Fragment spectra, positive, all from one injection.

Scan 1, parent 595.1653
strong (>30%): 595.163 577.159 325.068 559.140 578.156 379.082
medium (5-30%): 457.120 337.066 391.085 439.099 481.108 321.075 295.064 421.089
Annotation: Ion formula C27H31O15+; adduct and structure open. Class: Flavonoids. Estimated probability 0.98. Elutes at 140 s.
Peak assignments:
  595.163 C27H31O15+ precursor
  577.159 C27H29O14+ (H2O lost)
  457.120 C16H25O15+ (C11H6 lost)
  391.085 C15H19O12+
  321.075 C19H13O5+
  295.064 C10H15O10+

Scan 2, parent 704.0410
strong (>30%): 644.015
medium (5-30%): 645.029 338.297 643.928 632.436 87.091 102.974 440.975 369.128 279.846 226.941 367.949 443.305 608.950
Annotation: Best formula C19H21ClF3N3O20 as [M+H]+; not identified further. Elutes at 65 s.
Peak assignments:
  644.015 C18H18ClF3NO19+ (CH4N2O lost)
  608.950 C16H9ClF3N2O18+ (C3H13NO2 lost)
  226.941 C2H2ClF2O8+
  102.974 C4HClF+
  87.091 C4H11N2+

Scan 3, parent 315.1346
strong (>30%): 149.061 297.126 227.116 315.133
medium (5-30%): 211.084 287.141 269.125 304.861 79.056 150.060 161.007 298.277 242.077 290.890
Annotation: C17H19N2O4+; most likely C17H18N2O4 as [M+H]+. No structure assigned. Estimated probability 0.90. Elutes at 235 s.
Peak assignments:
  315.133 C17H19N2O4+ precursor
  297.126 C17H17N2O3+ (H2O lost)
  287.141 C16H19N2O3+ (CO lost)
  227.116 C14H15N2O+ (C3H4O3 lost)
  149.061 C9H9O2+ (C8H10N2O2 lost)

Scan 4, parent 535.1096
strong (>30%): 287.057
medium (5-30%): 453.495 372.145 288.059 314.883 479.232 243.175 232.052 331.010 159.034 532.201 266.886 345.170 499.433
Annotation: Ion formula C24H23O14+; adduct and structure open. Estimated probability 0.98. Elutes at 186 s.
Peak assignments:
  287.057 C15H11O6+

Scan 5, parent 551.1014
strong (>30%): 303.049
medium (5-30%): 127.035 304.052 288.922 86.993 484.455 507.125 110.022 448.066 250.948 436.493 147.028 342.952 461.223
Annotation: Ion formula C24H23O15+; adduct and structure open. Class: Flavonoids. Estimated probability 0.99. Elutes at 173 s.
Peak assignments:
  303.049 C15H11O7+
  147.028 C5H7O5+

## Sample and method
Sample origin: Homo sapiens
MS platform: impact
Preparation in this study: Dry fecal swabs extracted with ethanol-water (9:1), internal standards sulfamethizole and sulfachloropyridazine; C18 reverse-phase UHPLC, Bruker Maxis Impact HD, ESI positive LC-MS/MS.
Clinical group: healthy
Extract: ethanol-water (9:1)
Time: day 24
Method: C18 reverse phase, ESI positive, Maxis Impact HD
Material: feces
Project: Malawi Legume Study
